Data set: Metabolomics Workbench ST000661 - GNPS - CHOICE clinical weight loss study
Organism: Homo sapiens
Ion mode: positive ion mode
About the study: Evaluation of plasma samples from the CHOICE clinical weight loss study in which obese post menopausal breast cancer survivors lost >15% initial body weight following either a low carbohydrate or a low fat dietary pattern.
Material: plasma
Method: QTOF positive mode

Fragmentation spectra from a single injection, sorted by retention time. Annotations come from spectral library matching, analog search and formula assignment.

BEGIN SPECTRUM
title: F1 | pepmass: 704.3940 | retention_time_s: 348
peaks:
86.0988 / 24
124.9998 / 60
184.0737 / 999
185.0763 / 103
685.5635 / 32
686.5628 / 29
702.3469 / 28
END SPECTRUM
No confident match or formula.

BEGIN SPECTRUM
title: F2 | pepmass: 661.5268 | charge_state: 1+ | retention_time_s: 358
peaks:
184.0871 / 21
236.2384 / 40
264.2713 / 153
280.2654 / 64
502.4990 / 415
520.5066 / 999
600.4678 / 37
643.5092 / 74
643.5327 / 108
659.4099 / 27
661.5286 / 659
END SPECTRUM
Lipid PE-Cer 34:1;O2 (C36H73N2O6P, [M+H]+); chains and positions are not fixed.
Assigned peaks: 661.5286 C36H74N2O6P+ (precursor); 520.5066 C34H66NO2+; 502.4990 C34H64NO+; 280.2654 C18H34NO+; 236.2384 C16H30N+

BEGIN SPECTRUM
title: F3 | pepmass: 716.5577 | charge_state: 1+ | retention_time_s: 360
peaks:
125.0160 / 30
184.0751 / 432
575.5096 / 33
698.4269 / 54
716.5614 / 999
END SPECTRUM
Ion C40H79NO7P+, likely [M+H]+ of C40H78NO7P; structure open.
Assigned peaks: 716.5614 C40H79NO7P+ (precursor); 184.0751 C12H10NO+

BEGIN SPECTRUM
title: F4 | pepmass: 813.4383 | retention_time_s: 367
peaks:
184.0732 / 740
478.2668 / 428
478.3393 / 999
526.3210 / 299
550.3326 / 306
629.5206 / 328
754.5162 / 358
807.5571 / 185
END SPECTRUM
Unassigned.

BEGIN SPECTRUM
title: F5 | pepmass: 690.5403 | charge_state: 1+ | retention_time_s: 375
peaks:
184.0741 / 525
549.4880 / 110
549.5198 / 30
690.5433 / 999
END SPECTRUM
Composition C38H77NO7P+; not identified further. Class: Glycerophospholipids.
Assigned peaks: 690.5433 C38H77NO7P+ (precursor); 549.4880 C35H65O4+; 184.0741 C5H15NO4P+

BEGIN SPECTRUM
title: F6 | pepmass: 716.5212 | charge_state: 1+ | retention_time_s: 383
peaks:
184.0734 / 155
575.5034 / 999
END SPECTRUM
Composition C39H75NO8P+; not identified further.
Assigned peaks: 575.5034 C37H67O4+; 184.0734 C5H15NO4P+

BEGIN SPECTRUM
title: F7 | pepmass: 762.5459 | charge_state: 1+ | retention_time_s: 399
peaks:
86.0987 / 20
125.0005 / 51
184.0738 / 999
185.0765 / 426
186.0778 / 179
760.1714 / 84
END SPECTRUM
Level 3: PC O-36:7 | C44H76NO7P | [M+H]+. Sum composition; the individual chains are not resolved.
Assigned peaks: 184.0738 C5H15NO4P+; 125.0005 C2H6O4P+

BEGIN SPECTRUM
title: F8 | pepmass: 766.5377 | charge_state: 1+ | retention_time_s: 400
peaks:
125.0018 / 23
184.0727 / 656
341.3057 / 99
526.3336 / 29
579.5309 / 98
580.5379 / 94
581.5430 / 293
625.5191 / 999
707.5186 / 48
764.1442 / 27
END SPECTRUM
Composition C43H77NO8P+; not identified further. Class: Glycerophospholipids.
Assigned peaks: 625.5191 C41H69O4+; 341.3057 C21H41O3+; 184.0727 C5H15NO4P+

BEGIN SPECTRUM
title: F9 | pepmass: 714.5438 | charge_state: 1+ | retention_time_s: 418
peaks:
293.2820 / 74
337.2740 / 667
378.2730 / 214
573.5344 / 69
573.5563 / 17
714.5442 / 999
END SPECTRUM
Composition C40H77NO7P+; not identified further.
Assigned peaks: 714.5442 C40H77NO7P+ (precursor); 337.2740 C21H37O3+

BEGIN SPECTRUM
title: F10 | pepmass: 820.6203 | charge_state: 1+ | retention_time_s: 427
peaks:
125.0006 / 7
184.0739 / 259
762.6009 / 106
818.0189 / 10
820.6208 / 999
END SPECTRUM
Ion C48H87NO7P+, likely [M+H]+ of C48H86NO7P; structure open.
Assigned peaks: 820.6208 C48H87NO7P+ (precursor); 184.0739 C5H15NO4P+

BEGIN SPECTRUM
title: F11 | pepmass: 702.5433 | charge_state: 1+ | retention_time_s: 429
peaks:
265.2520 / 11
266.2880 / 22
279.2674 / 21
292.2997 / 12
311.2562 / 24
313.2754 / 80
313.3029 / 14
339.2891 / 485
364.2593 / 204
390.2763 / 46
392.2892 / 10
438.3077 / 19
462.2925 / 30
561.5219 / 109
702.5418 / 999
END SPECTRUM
Composition C39H77NO7P+; not identified further.
Assigned peaks: 702.5418 C39H77NO7P+ (precursor); 561.5219 C37H69O3+; 390.2763 C20H41NO4P+; 364.2593 C22H36O4+•; 339.2891 C21H39O3+; 313.2754 C19H37O3+; 279.2674 C19H35O+

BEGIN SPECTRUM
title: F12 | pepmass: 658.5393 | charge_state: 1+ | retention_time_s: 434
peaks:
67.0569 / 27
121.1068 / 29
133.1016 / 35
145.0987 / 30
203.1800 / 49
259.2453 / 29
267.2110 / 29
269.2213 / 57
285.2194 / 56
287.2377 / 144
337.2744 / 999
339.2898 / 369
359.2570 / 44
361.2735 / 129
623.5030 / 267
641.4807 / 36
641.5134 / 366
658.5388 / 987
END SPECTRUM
Fragments are those of a diacylglycerol. Mass fits DG 38:6, C41H68O5, as [M+NH4]+.
Assigned peaks: 658.5388 C41H72NO5+ (precursor); 641.5134 C41H69O5+ loss of NH3; 623.5030 C41H67O4+ loss of H2O + NH3; 361.2735 C23H37O3+; 359.2570 C23H35O3+; 339.2898 C21H39O3+; 337.2744 C21H37O3+; 287.2377 C20H31O+; 203.1800 C15H23+

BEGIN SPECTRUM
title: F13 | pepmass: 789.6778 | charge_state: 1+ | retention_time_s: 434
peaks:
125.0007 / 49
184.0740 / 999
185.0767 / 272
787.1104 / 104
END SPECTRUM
Fragments are those of a sphingomyelin. Mass fits SM 40:0;O2, C45H93N2O6P, as [M+H]+. Only the total of carbons and double bonds is known.
Assigned peaks: 184.0740 C5H15NO4P+; 125.0007 C2H6O4P+

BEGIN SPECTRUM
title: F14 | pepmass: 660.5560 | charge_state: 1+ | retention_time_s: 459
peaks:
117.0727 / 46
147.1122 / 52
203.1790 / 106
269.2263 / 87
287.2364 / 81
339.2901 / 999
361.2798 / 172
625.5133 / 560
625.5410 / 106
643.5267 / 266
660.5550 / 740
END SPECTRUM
Ion C41H74NO5+, likely [M+NH4]+ of C41H70O5; structure open.
Assigned peaks: 660.5550 C41H74NO5+ (precursor); 643.5267 C41H71O5+ loss of NH3; 625.5410 C41H71NO3+•; 339.2901 C21H39O3+; 287.2364 C20H31O+; 269.2263 C20H29+; 203.1790 C15H23+

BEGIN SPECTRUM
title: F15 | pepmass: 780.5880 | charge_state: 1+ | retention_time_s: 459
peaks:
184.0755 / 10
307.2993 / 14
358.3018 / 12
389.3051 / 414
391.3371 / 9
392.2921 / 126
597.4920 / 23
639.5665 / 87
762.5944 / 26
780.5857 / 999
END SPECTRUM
PE O-40:5, C45H82NO7P, [M+H]+ (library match). Sum composition; the individual chains are not resolved.
Assigned peaks: 780.5857 C45H83NO7P+ (precursor); 392.2921 C20H43NO4P+; 389.3051 C25H41O3+; 307.2993 C21H39O+

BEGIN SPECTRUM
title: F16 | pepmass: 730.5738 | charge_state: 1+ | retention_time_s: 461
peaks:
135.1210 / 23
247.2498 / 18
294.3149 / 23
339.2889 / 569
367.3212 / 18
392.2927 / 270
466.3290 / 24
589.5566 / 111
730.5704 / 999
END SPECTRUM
Tentative: PE O-36:2 (C41H80NO7P, [M+H]+).
Assigned peaks: 730.5704 C41H81NO7P+ (precursor); 466.3290 C23H49NO6P+; 392.2927 C20H43NO4P+; 367.3212 C23H43O3+; 339.2889 C21H39O3+; 294.3149 C20H40N+

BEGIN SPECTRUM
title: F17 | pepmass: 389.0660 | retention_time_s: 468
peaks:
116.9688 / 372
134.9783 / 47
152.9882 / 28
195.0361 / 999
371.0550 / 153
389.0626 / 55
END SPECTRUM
No annotation.

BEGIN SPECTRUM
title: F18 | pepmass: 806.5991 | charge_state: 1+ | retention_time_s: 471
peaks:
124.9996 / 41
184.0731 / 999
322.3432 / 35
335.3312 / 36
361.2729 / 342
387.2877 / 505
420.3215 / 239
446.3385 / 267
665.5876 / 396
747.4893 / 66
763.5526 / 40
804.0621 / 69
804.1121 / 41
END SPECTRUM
Composition C47H85NO7P+; not identified further.
Assigned peaks: 665.5876 C45H77O3+; 446.3385 C24H49NO4P+; 387.2877 C25H39O3+; 361.2729 C23H37O3+; 184.0731 C5H15NO4P+; 124.9996 C2H6O4P+

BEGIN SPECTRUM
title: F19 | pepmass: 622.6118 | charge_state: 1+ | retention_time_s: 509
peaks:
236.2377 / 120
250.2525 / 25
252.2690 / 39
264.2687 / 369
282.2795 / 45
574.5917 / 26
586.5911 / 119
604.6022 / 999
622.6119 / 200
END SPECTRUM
Level 3: Cer 40:1;O2 | C40H79NO3 | [M+H]+. Only the total of carbons and double bonds is known.
Assigned peaks: 622.6119 C40H80NO3+ (precursor); 604.6022 C40H78NO2+ loss of H2O; 586.5911 C40H76NO+ loss of 2 H2O; 282.2795 C18H36NO+; 264.2687 C18H34N+; 236.2377 C16H30N+

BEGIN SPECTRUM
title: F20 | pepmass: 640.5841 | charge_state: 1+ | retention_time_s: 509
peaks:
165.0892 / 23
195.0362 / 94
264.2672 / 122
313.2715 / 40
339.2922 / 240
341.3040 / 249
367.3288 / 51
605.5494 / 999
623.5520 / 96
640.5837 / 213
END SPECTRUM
Composition C39H78NO5+; not identified further.
Assigned peaks: 640.5837 C39H78NO5+ (precursor); 605.5494 C39H73O4+ loss of H2O + NH3; 341.3040 C21H41O3+; 339.2922 C24H37N+•
